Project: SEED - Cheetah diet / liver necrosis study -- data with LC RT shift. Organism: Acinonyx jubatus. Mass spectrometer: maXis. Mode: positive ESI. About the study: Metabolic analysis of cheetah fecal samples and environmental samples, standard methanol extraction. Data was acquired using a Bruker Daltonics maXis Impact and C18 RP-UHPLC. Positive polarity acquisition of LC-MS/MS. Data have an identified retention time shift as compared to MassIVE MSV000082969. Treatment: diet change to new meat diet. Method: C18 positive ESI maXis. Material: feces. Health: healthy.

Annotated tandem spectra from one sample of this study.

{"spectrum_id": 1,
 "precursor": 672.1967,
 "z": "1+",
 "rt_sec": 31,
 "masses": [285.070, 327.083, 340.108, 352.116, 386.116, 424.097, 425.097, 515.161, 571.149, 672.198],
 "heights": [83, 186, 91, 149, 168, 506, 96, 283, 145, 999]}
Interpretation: C24H35N5NaO16+; most likely C24H35N5O16 as [M+Na]+. No structure assigned. Likely class: Carboxylic acids and derivatives. Estimated probability 0.91.
Peak assignments: 672.198 precursor | 571.149 C20H28N4NaO14+ (loss of C4H7NO2) | 425.097 C18H19NO11+• | 424.097 C15H19N3NaO10+ | 352.116 C18H19NNaO5+
Chance of each structure for C24H35N5O16 [M+Na]+: 0.22 CC(=O)NC(CC(=O)O)C(=O)NC(CCC(=O)O)C(=O)NC(CC(=O)O)C(=O)NC(CCC(=O)O)C(=O)NC(C(=O)O)C(C)O (in silico) | 0.78 something else

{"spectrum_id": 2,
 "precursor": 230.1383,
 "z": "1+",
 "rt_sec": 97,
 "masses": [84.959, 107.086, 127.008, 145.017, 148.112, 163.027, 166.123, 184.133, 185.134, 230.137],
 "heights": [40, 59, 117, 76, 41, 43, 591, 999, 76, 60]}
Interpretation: C11H20NO4+; most likely C11H19NO4 as [M+H]+. No structure assigned. Estimated probability 0.96.
Peak assignments: 230.137 precursor | 184.133 C10H18NO2+ (loss of CH2O2) | 166.123 C10H16NO+ (loss of CH2O2 + H2O) | 148.112 C10H14N+ (loss of CH6O4) | 107.086 C8H11+ (loss of C3H9NO4)

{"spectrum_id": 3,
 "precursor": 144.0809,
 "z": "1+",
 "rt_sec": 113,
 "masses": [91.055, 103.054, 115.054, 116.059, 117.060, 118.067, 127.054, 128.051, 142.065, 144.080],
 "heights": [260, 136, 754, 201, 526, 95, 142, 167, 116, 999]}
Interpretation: Composition C10H10N+; not identified further. Estimated probability 1.00.
Peak assignments: 144.080 precursor | 127.054 C10H7+ (loss of NH3) | 115.054 C9H7+ (loss of CH3N) | 103.054 C8H7+ (loss of C2H3N) | 91.055 C7H7+ (loss of C3H3N)

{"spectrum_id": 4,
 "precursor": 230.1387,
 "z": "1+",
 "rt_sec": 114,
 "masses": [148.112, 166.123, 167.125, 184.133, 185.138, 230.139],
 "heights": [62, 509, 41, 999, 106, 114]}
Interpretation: C11H20NO4+; most likely C11H19NO4 as [M+H]+. No structure assigned. Estimated probability 0.98.
Peak assignments: 230.139 precursor | 184.133 C10H18NO2+ (loss of CH2O2) | 166.123 C10H16NO+ (loss of CH2O2 + H2O) | 148.112 C10H14N+ (loss of CH6O4)

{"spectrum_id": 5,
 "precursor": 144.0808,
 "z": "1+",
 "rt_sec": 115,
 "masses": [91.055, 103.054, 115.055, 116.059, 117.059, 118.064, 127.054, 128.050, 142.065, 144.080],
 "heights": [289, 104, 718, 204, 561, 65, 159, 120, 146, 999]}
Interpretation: Composition C10H10N+; not identified further. Estimated probability 1.00.
Peak assignments: 144.080 precursor | 128.050 C9H6N+ (loss of CH4) | 127.054 C10H7+ (loss of NH3) | 115.055 C9H7+ (loss of CH3N) | 103.054 C8H7+ (loss of C2H3N) | 91.055 C7H7+ (loss of C3H3N)

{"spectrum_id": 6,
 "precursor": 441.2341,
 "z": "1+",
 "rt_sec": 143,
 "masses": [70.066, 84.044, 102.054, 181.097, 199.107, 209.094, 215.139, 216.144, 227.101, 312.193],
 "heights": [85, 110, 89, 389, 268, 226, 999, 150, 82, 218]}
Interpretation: C20H33N4O7+; most likely C20H32N4O7 as [M+H]+. No structure assigned. Likely class: Polypeptides. Estimated probability 0.98.
Peak assignments: 312.193 C17H28O5+• | 215.139 C10H19N2O3+ | 199.107 C9H15N2O3+ | 181.097 C9H13N2O2+ | 102.054 C4H8NO2+ | 84.044 C4H6NO+ | 70.066 C4H8N+
Chance of each structure for C20H32N4O7 [M+H]+: 0.19 CC(C)C(NC(=O)C1CCCN1C(=O)C1CCCN1C(=O)C(N)CCC(=O)O)C(=O)O (in silico) | 0.81 something else

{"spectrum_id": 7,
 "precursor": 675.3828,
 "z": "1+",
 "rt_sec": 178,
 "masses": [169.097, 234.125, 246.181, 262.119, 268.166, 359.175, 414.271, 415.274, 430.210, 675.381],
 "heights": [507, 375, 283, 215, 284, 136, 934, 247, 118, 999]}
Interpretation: C32H51N8O8+; most likely C32H50N8O8 as [M+H]+. No structure assigned. Estimated probability 0.97.
Peak assignments: 675.381 precursor | 430.210 C23H30N2O6+• | 414.271 C19H36N5O5+ | 359.175 C23H23N2O2+ | 268.166 C13H22N3O3+ | 262.119 C13H16N3O3+ | 246.181 C11H24N3O3+ | 234.125 C12H16N3O2+ | 169.097 C8H13N2O2+
Chance of each structure for C32H50N8O8 [M+H]+: 0.22 CC(NC(=O)C1CCCN1C(=O)C(Cc1ccccc1)NC(=O)C(N)CC(N)=O)C(=O)NC(C(=O)NC(CCCCN)C(=O)O)C(C)C (in silico) | 0.78 something else

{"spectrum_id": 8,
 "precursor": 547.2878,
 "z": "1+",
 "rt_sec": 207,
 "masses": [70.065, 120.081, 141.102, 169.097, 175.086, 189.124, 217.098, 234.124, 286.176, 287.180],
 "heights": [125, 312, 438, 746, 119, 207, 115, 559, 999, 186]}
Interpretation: C26H39N6O7+; most likely C26H38N6O7 as [M+H]+. No structure assigned. Estimated probability 0.99.
Peak assignments: 286.176 C13H24N3O4+ | 234.124 C12H16N3O2+ | 217.098 C12H13N2O2+ | 189.124 C8H17N2O3+ | 175.086 C10H11N2O+ | 169.097 C8H13N2O2+ | 141.102 C7H13N2O+ | 120.081 C8H10N+ | 70.065 C4H8N+
Chance of each structure for C26H38N6O7 [M+H]+: 0.23 CC(NC(=O)C1CCCN1C(=O)C(Cc1ccccc1)NC(=O)C(N)CC(N)=O)C(=O)NC(C(=O)O)C(C)C (in silico) | 0.77 something else

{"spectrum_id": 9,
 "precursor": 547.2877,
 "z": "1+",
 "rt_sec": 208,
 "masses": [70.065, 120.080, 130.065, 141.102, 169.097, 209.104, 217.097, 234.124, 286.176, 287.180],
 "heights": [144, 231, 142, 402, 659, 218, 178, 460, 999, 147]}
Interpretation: C26H39N6O7+; most likely C26H38N6O7 as [M+H]+. No structure assigned. Estimated probability 0.96.
Peak assignments: 286.176 C13H24N3O4+ | 234.124 C12H16N3O2+ | 217.097 C12H13N2O2+ | 209.104 C9H13N4O2+ | 169.097 C8H13N2O2+ | 141.102 C7H13N2O+ | 130.065 C9H8N+ | 120.080 C8H10N+ | 70.065 C4H8N+
Chance of each structure for C26H38N6O7 [M+H]+: 0.23 CC(NC(=O)C1CCCN1C(=O)C(Cc1ccccc1)NC(=O)C(N)CC(N)=O)C(=O)NC(C(=O)O)C(C)C (in silico) | 0.77 something else

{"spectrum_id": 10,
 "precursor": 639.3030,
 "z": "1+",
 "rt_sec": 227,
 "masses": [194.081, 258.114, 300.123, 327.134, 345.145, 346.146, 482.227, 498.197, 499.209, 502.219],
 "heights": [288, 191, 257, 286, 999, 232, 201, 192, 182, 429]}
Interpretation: Precursor ion composition C23H49FN4O13P+; no structure assigned.
Peak assignments: 502.219 C22H33FN3O9+ (loss of CH16NO4P) | 499.209 C21H37FO10P+ (loss of C2H12N4O3) | 482.227 C16H38FN3O10P+ (loss of C7H11NO3) | 327.134 C18H19N2O4+ | 300.123 C17H18NO4+ | 194.081 C10H12NO3+

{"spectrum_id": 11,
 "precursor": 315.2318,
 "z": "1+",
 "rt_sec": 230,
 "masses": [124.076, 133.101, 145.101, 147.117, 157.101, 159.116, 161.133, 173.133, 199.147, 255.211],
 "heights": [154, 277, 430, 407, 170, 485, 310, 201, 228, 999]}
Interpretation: Composition C21H31O2+; not identified further. Estimated probability 1.00.
Peak assignments: 255.211 C19H27+ (loss of C2H4O2) | 173.133 C13H17+ (loss of C8H14O2) | 161.133 C12H17+ (loss of C9H14O2) | 159.116 C12H15+ (loss of C9H16O2) | 157.101 C12H13+ (loss of C9H18O2) | 147.117 C11H15+ (loss of C10H16O2) | 145.101 C11H13+ (loss of C10H18O2) | 133.101 C10H13+ (loss of C11H18O2)
Chance of each structure: 0.30 17alpha-hydroxypregnenolone, CC(=O)C1(O)CCC2C3CC=C4CC(O)CCC4(C)C3CCC21C as [M+H-H2O]+ | 0.10 5beta-pregn-11-ene-3,20-dione, CC(=O)C1CCC2C3CCC4CC(=O)CCC4(C)C3C=CC12C as [M+H]+ | 0.60 something else

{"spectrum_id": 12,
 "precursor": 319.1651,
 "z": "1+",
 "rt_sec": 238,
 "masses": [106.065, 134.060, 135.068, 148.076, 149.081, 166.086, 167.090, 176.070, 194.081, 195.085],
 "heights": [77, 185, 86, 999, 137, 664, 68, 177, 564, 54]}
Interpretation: C17H23N2O4+; most likely C17H22N2O4 as [M+H]+. No structure assigned. Estimated probability 0.88.
Peak assignments: 194.081 C10H12NO3+ (loss of C7H11NO) | 176.070 C10H10NO2+ (loss of C7H13NO2) | 166.086 C9H12NO2+ (loss of C8H11NO2) | 148.076 C9H10NO+ (loss of C8H13NO3) | 134.060 C8H8NO+ (loss of C9H15NO3) | 106.065 C7H8N+

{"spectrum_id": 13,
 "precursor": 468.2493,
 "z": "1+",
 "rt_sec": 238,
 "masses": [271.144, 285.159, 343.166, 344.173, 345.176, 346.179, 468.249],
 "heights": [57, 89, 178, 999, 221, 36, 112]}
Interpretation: Composition C26H34N3O5+; not identified further. May be an in-source fragment. Estimated probability 0.91.
Peak assignments: 468.249 precursor | 344.173 C19H24N2O4+• | 343.166 C19H23N2O4+ (loss of C7H11NO) | 285.159 C17H21N2O2+ (loss of C9H13NO3) | 271.144 C16H19N2O2+ (loss of C10H15NO3)

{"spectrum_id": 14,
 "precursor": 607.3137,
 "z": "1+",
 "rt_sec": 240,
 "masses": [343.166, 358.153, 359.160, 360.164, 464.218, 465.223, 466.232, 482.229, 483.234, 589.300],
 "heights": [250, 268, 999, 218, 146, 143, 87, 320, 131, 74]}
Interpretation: C33H43N4O7+; most likely C33H42N4O7 as [M+H]+. No structure assigned. Estimated probability 0.92.
Peak assignments: 482.229 C26H32N3O6+ (loss of C7H11NO) | 464.218 C26H30N3O5+ (loss of C7H13NO2) | 359.160 C19H23N2O5+ | 358.153 C19H22N2O5+• | 343.166 C19H23N2O4+

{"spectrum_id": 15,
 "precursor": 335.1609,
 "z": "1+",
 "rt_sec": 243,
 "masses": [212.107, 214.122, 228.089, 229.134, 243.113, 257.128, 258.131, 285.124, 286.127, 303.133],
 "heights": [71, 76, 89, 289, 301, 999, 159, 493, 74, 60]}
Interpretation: C17H23N2O5+; most likely C17H22N2O5 as [M+H]+. No structure assigned. Estimated probability 0.95.
Peak assignments: 303.133 C16H19N2O4+ (loss of CH4O) | 285.124 C16H17N2O3+ (loss of CH6O2) | 257.128 C15H17N2O2+ (loss of C2H6O3) | 243.113 C14H15N2O2+ (loss of C3H8O3) | 229.134 C14H17N2O+ (loss of C3H6O4) | 212.107 C14H14NO+ (loss of C3H9NO4)

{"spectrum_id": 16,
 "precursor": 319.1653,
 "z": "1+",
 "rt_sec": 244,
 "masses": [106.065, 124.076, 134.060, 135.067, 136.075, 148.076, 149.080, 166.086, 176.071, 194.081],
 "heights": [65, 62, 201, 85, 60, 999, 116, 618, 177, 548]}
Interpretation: Composition C17H23N2O4+; not identified further. Estimated probability 0.99.
Peak assignments: 194.081 C10H12NO3+ (loss of C7H11NO) | 176.071 C10H10NO2+ (loss of C7H13NO2) | 166.086 C9H12NO2+ (loss of C8H11NO2) | 148.076 C9H10NO+ (loss of C8H13NO3) | 136.075 C8H10NO+ (loss of C9H13NO3) | 134.060 C8H8NO+ (loss of C9H15NO3) | 124.076 C7H10NO+ (loss of C10H13NO3) | 106.065 C7H8N+

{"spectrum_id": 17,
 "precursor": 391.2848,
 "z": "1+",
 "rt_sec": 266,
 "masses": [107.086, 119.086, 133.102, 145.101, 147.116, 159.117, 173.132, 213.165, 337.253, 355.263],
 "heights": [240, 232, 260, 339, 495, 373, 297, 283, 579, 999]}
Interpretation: C24H39O4+; most likely C24H38O4 as [M+H]+. No structure assigned. Estimated probability 0.78.
Peak assignments: 355.263 C24H35O2+ (loss of 2 H2O) | 337.253 C24H33O+ (loss of 3 H2O) | 213.165 C16H21+ (loss of C8H18O4) | 173.132 C13H17+ | 159.117 C12H15+ | 147.116 C11H15+ | 145.101 C11H13+ | 133.102 C10H13+ | 119.086 C9H11+ | 107.086 C8H11+
Chance of each structure: 0.16 CC(CCC(=O)O)C1CCC2C3CC(=O)C4CC(O)CCC4(C)C3CCC12C as [M+H]+ | 0.06 3beta,7beta-Dihydroxychol-5-en-24-oic Acid, CC(CCC(=O)O)C1CCC2C3C(O)C=C4CC(O)CCC4(C)C3CCC12C as [M+H]+ | 0.04 Muricholic acid, CC(CCC(=O)O)C1CCC2C3C(O)C(O)C4CC(O)CCC4(C)C3CCC12C as [M+H-H2O]+ | 0.04 12alpha-hydroxy-3-oxo-5beta-cholan-24-oate, CC(CCC(=O)O)C1CCC2C3CCC4CC(=O)CCC4(C)C3CC(O)C12C as [M+H]+ | 0.70 something else

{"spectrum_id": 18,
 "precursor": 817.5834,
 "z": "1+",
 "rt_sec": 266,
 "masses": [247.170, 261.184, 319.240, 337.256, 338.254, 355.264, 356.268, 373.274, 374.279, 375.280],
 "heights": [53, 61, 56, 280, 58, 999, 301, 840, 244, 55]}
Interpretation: Composition C48H81O10+; not identified further. Estimated probability 1.00.
Peak assignments: 373.274 C24H37O3+ | 355.264 C24H35O2+ | 261.184 C17H25O2+
Chance of each structure for C24H40O5 [2M+H]+: 0.30 cholic acid, CC(CCC(=O)O)C1CCC2C3C(O)CC4CC(O)CCC4(C)C3CC(O)C12C | 0.70 something else

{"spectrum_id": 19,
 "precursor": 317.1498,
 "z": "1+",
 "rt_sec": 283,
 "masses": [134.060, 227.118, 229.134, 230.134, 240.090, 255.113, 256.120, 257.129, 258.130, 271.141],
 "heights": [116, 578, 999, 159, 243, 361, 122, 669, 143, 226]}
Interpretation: C17H21N2O4+; most likely C17H20N2O4 as [M+H]+. No structure assigned. Estimated probability 0.91.
Peak assignments: 257.129 C15H17N2O2+ (loss of C2H4O2) | 255.113 C15H15N2O2+ (loss of C2H6O2) | 229.134 C14H17N2O+ (loss of C3H4O3) | 227.118 C14H15N2O+ (loss of C3H6O3) | 134.060 C8H8NO+ (loss of C9H13NO3)

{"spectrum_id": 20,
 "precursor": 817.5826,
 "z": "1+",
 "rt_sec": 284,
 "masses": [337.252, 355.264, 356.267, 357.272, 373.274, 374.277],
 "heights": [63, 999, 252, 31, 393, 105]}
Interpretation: Composition C48H81O10+; not identified further. Estimated probability 1.00.
Peak assignments: 373.274 C24H37O3+ | 355.264 C24H35O2+ | 337.252 C24H33O+
Chance of each structure for C24H40O5 [2M+H]+: 0.30 cholic acid, CC(CCC(=O)O)C1CCC2C3C(O)CC4CC(O)CCC4(C)C3CC(O)C12C | 0.70 something else

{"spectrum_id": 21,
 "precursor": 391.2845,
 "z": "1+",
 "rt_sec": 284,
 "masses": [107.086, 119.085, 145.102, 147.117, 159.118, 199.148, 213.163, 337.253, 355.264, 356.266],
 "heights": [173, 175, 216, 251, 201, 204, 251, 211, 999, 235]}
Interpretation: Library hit: cholic acid; C24H40O5; [M+H-H2O]+; CC(CCC(=O)O)C1CCC2C3C(O)CC4CC(O)CCC4(C)C3CC(O)C12C. The spectrum does not separate it from 3a,4b,7a-trihydroxy-5b-cholanoic acid (CC(CCC(=O)O)C1CCC2C3C(O)CC4C(O)C(O)CCC4(C)C3CCC12C).
Peak assignments: 355.264 C24H35O2+ (loss of 2 H2O) | 337.253 C24H33O+ (loss of 3 H2O) | 213.163 C16H21+ (loss of C8H18O4) | 199.148 C15H19+ (loss of C9H20O4) | 159.118 C12H15+ | 147.117 C11H15+ | 145.102 C11H13+ | 119.085 C9H11+ | 107.086 C8H11+

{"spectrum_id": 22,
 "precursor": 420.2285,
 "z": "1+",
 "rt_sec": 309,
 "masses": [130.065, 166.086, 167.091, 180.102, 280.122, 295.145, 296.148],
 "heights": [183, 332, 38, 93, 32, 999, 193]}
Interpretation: Best ion formula, uncertain: C25H30N3O3+. Estimated probability 0.61.
Peak assignments: 295.145 C18H19N2O2+ (loss of C7H11NO) | 180.102 C10H14NO2+ | 166.086 C9H12NO2+ | 130.065 C9H8N+

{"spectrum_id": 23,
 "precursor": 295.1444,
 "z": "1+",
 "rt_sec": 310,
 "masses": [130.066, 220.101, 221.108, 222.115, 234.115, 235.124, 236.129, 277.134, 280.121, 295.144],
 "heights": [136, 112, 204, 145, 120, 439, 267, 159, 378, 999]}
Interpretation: Composition C18H19N2O2+; not identified further. Likely class: Indoles and derivatives. Estimated probability 0.99.
Peak assignments: 295.144 precursor | 280.121 C17H16N2O2+• | 277.134 C18H17N2O+ (loss of H2O) | 235.124 C16H15N2+ (loss of C2H4O2) | 234.115 C16H14N2+• | 222.115 C15H14N2+• | 221.108 C15H13N2+ (loss of C3H6O2) | 130.066 C9H8N+ (loss of C9H11NO2)

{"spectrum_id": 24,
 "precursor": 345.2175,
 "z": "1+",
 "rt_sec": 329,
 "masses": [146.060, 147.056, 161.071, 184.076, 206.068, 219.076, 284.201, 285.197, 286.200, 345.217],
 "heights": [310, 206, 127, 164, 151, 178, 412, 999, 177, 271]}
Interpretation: C20H29N2O3+; most likely C20H28N2O3 as [M+H]+. No structure assigned. Estimated probability 0.85.
Peak assignments: 345.217 precursor | 285.197 C18H25N2O+ (loss of C2H4O2) | 284.201 C19H26NO+ (loss of CH3NO2) | 219.076 C11H11N2O3+ (loss of C9H18) | 206.068 C10H10N2O3+• | 184.076 C12H10NO+ (loss of C8H19NO2) | 161.071 C9H9N2O+ (loss of C11H20O2) | 147.056 C8H7N2O+ (loss of C12H22O2) | 146.060 C9H8NO+ (loss of C11H21NO2)

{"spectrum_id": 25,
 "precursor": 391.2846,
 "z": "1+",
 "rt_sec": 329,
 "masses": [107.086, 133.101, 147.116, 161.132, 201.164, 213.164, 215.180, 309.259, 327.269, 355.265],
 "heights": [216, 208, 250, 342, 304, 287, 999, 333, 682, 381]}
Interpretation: Level 2: 12-Ketolithocholic acid | C24H38O4 | [M+H]+ | CC(CCC(=O)O)C1CCC2C3CCC4CC(O)CCC4(C)C3CC(=O)C12C.
Peak assignments: 327.269 C23H35O+ (loss of CH2O2 + H2O) | 309.259 C23H33+ (loss of CH6O4) | 215.180 C16H23+ (loss of C8H16O4) | 213.164 C16H21+ (loss of C8H18O4) | 201.164 C15H21+ (loss of C9H18O4) | 161.132 C12H17+ | 147.116 C11H15+ | 133.101 C10H13+ | 107.086 C8H11+

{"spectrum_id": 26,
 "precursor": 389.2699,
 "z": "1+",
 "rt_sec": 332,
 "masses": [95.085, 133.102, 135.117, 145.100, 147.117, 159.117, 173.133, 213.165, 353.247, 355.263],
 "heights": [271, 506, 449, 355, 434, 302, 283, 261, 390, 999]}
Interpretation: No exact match. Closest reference: 3a,4b,7a-trihydroxy-5b-cholanoic acid, CC(CCC(=O)O)C1CCC2C3C(O)CC4C(O)C(O)CCC4(C)C3CCC12C ([M+H-2H2O]+ 373.2737), shifted by +15.9949 (+O). Ion formula C24H37O4+. Reads as an extra oxygen (hydroxylated or oxidized form). The formula is firmer than the structure.
Peak assignments: 353.247 C24H33O2+ (loss of 2 H2O) | 213.165 C16H21+ (loss of C8H16O4) | 173.133 C13H17+ | 159.117 C12H15+ | 147.117 C11H15+ | 145.100 C11H13+ | 135.117 C10H15+ | 133.102 C10H13+ | 95.085 C7H11+

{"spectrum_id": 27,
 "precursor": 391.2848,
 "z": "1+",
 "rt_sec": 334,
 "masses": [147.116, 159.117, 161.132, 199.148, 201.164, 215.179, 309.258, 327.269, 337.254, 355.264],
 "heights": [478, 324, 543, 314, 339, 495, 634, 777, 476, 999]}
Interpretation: Putatively 12-Ketolithocholic acid (C24H38O4, [M+H]+): CC(CCC(=O)O)C1CCC2C3CCC4CC(O)CCC4(C)C3CC(=O)C12C Stereochemistry is not determined.
Peak assignments: 355.264 C24H35O2+ (loss of 2 H2O) | 327.269 C23H35O+ (loss of CH2O2 + H2O) | 309.258 C23H33+ (loss of CH6O4) | 215.179 C16H23+ (loss of C8H16O4) | 201.164 C15H21+ (loss of C9H18O4) | 199.148 C15H19+ (loss of C9H20O4) | 161.132 C12H17+ | 159.117 C12H15+ | 147.116 C11H15+

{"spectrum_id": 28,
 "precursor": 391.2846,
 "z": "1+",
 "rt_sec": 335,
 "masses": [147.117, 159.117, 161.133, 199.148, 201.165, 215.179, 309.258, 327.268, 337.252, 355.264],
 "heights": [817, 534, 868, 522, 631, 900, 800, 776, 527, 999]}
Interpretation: [M+H]+, C24H38O4, CC(CCC(=O)O)C1CCC2C3CCC4CC(O)CCC4(C)C3CC(=O)C12C, 12-Ketolithocholic acid [level 2] Regioisomers cannot be ruled out by MS2.
Peak assignments: 355.264 C24H35O2+ (loss of 2 H2O) | 337.252 C24H33O+ (loss of 3 H2O) | 327.268 C23H35O+ (loss of CH2O2 + H2O) | 309.258 C23H33+ (loss of CH6O4) | 215.179 C16H23+ (loss of C8H16O4) | 201.165 C15H21+ (loss of C9H18O4) | 199.148 C15H19+ (loss of C9H20O4) | 161.133 C12H17+ | 159.117 C12H15+ | 147.117 C11H15+

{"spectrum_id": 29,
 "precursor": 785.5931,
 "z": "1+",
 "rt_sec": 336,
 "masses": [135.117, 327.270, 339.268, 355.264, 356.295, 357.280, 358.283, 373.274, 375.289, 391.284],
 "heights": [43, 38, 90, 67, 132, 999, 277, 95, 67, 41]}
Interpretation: Composition C48H81O8+; not identified further. Estimated probability 1.00.
Peak assignments: 391.284 C24H39O4+ | 375.289 C24H39O3+ | 373.274 C24H37O3+ | 357.280 C24H37O2+ | 355.264 C24H35O2+ | 339.268 C24H35O+ | 135.117 C10H15+
Chance of each structure for C24H40O4 [2M+H]+: 0.30 Deoxycholic acid, CC(CCC(=O)O)C1CCC2C3CCC4CC(O)CCC4(C)C3CC(O)C12C | 0.13 ChenoDeoxyCholic acid, CC(CCC(=O)O)C1CCC2C3C(O)CC4CC(O)CCC4(C)C3CCC12C | 0.05 Hyodeoxycholic acid, CC(CCC(=O)O)C1CCC2C3CC(O)C4CC(O)CCC4(C)C3CCC12C | 0.04 CC(CCC(=O)O)C1CCC2C3CCC4CC(O)CCC4(C)C3C(O)CC12C | 0.03 1beta,3alpha-Dihydroxy-5beta-cholan-24-oic Acid, CC(CCC(=O)O)C1CCC2C3CCC4CC(O)CC(O)C4(C)C3CCC12C | 0.45 something else

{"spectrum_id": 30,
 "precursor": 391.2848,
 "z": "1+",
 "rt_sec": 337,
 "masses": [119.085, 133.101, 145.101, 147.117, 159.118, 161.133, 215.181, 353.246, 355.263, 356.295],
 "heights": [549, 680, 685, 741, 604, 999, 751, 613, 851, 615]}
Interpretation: Composition C24H39O4+; not identified further. May be an in-source fragment. Estimated probability 1.00.
Peak assignments: 355.263 C24H35O2+ (loss of 2 H2O) | 161.133 C12H17+ | 159.118 C12H15+ | 147.117 C11H15+ | 145.101 C11H13+ | 133.101 C10H13+ | 119.085 C9H11+

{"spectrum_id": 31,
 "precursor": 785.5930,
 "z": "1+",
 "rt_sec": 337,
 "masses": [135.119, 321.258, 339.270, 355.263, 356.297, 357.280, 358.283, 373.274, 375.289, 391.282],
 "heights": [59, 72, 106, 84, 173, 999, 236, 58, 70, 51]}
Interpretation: Composition C48H81O8+; not identified further. Likely class: Steroids and steroid derivatives. Estimated probability 1.00.
Peak assignments: 375.289 C24H39O3+ | 373.274 C24H37O3+ | 357.280 C24H37O2+ | 355.263 C24H35O2+ | 321.258 C24H33+
Chance of each structure for C24H40O4 [2M+H]+: 0.30 Deoxycholic acid, CC(CCC(=O)O)C1CCC2C3CCC4CC(O)CCC4(C)C3CC(O)C12C | 0.13 ChenoDeoxyCholic acid, CC(CCC(=O)O)C1CCC2C3C(O)CC4CC(O)CCC4(C)C3CCC12C | 0.05 Hyodeoxycholic acid, CC(CCC(=O)O)C1CCC2C3CC(O)C4CC(O)CCC4(C)C3CCC12C | 0.04 CC(CCC(=O)O)C1CCC2C3CCC4CC(O)CCC4(C)C3C(O)CC12C | 0.03 1beta,3alpha-Dihydroxy-5beta-cholan-24-oic Acid, CC(CCC(=O)O)C1CCC2C3CCC4CC(O)CC(O)C4(C)C3CCC12C | 0.45 something else

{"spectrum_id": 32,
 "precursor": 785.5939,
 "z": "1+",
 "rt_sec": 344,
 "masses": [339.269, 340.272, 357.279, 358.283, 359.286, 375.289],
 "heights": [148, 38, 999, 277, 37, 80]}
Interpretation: Composition C48H81O8+; not identified further. Estimated probability 1.00.
Peak assignments: 375.289 C24H39O3+ | 357.279 C24H37O2+ | 339.269 C24H35O+
Chance of each structure for C24H40O4 [2M+H]+: 0.30 Deoxycholic acid, CC(CCC(=O)O)C1CCC2C3CCC4CC(O)CCC4(C)C3CC(O)C12C | 0.13 ChenoDeoxyCholic acid, CC(CCC(=O)O)C1CCC2C3C(O)CC4CC(O)CCC4(C)C3CCC12C | 0.05 Hyodeoxycholic acid, CC(CCC(=O)O)C1CCC2C3CC(O)C4CC(O)CCC4(C)C3CCC12C | 0.04 CC(CCC(=O)O)C1CCC2C3CCC4CC(O)CCC4(C)C3C(O)CC12C | 0.03 1beta,3alpha-Dihydroxy-5beta-cholan-24-oic Acid, CC(CCC(=O)O)C1CCC2C3CCC4CC(O)CC(O)C4(C)C3CCC12C | 0.45 something else

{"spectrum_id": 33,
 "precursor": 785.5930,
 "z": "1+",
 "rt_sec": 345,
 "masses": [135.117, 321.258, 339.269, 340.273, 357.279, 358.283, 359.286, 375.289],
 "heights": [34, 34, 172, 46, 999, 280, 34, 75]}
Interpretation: Composition C48H81O8+; not identified further. Estimated probability 1.00.
Peak assignments: 375.289 C24H39O3+ | 357.279 C24H37O2+ | 339.269 C24H35O+
Chance of each structure for C24H40O4 [2M+H]+: 0.30 Deoxycholic acid, CC(CCC(=O)O)C1CCC2C3CCC4CC(O)CCC4(C)C3CC(O)C12C | 0.13 ChenoDeoxyCholic acid, CC(CCC(=O)O)C1CCC2C3C(O)CC4CC(O)CCC4(C)C3CCC12C | 0.05 Hyodeoxycholic acid, CC(CCC(=O)O)C1CCC2C3CC(O)C4CC(O)CCC4(C)C3CCC12C | 0.04 CC(CCC(=O)O)C1CCC2C3CCC4CC(O)CCC4(C)C3C(O)CC12C | 0.03 1beta,3alpha-Dihydroxy-5beta-cholan-24-oic Acid, CC(CCC(=O)O)C1CCC2C3CCC4CC(O)CC(O)C4(C)C3CCC12C | 0.45 something else

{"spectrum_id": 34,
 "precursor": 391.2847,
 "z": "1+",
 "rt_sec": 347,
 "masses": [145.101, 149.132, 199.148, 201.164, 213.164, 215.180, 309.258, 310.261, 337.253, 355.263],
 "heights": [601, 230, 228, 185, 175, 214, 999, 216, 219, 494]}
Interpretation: Level 2: 12-Ketolithocholic acid | C24H38O4 | [M+H]+ | CC(CCC(=O)O)C1CCC2C3CCC4CC(O)CCC4(C)C3CC(=O)C12C.
Peak assignments: 355.263 C24H35O2+ (loss of 2 H2O) | 337.253 C24H33O+ (loss of 3 H2O) | 309.258 C23H33+ (loss of CH6O4) | 215.180 C16H23+ (loss of C8H16O4) | 213.164 C16H21+ (loss of C8H18O4) | 201.164 C15H21+ (loss of C9H18O4) | 199.148 C15H19+ (loss of C9H20O4) | 149.132 C11H17+ | 145.101 C11H13+

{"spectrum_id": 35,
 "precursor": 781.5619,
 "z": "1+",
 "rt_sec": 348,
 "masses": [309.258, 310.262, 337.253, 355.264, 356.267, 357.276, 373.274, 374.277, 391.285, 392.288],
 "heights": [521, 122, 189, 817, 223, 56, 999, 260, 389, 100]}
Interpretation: Composition C48H77O8+; not identified further. Estimated probability 1.00.
Peak assignments: 391.285 C24H39O4+ | 373.274 C24H37O3+ | 355.264 C24H35O2+ | 337.253 C24H33O+ | 309.258 C23H33+

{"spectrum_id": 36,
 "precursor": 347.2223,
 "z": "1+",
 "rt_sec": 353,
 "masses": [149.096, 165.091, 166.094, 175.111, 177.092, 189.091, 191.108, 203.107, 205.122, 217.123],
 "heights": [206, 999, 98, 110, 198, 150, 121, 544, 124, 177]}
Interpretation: C21H31O4+; most likely C21H30O4 as [M+H]+. No structure assigned. Estimated probability 0.77.
Peak assignments: 217.123 C14H17O2+ (loss of C7H14O2) | 205.122 C13H17O2+ (loss of C8H14O2) | 203.107 C13H15O2+ (loss of C8H16O2) | 189.091 C12H13O2+ (loss of C9H18O2) | 177.092 C11H13O2+ (loss of C10H18O2) | 175.111 C12H15O+ (loss of C9H16O3) | 165.091 C10H13O2+ (loss of C11H18O2) | 149.096 C10H13O+ (loss of C11H18O3)
Chance of each structure for C21H30O4 [M+H]+: 0.14 Cc1c(C)c2c(c(C)c1O)C=CC(C)(CCCC(C)CCC(=O)O)O2 (in silico) | 0.86 something else

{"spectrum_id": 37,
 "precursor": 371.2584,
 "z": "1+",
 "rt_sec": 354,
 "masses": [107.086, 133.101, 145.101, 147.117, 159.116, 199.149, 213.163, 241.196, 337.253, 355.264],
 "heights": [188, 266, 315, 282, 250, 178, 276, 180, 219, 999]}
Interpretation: Level 3: related to the [M+H-2H2O]+ ion of 6a,12a-Dihydroxylithocholic acid, CC(CCC(=O)O)C1CCC2C3CC(O)C4CC(O)CCC4(C)C3CC(O)C12C, with -H2 (-2.0157 Da). Ion formula C24H35O3+. Treat the relationship as a lead only.
Peak assignments: 241.196 C18H25+ (loss of C6H10O3) | 199.149 C15H19+ (loss of C9H16O3) | 159.116 C12H15+ | 147.117 C11H15+ | 145.101 C11H13+ | 133.101 C10H13+ | 107.086 C8H11+

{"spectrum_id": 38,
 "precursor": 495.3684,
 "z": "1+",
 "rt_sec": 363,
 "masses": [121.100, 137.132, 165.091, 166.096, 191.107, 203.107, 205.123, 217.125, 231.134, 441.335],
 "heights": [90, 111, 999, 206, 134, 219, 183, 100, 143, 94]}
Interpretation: C29H51O6+; most likely C29H50O6 as [M+H]+. No structure assigned. Estimated probability 0.95.
Peak assignments: 441.335 C29H45O3+ (loss of 3 H2O) | 205.123 C13H17O2+ | 203.107 C13H15O2+ | 191.107 C12H15O2+ | 165.091 C10H13O2+ | 137.132 C10H17+
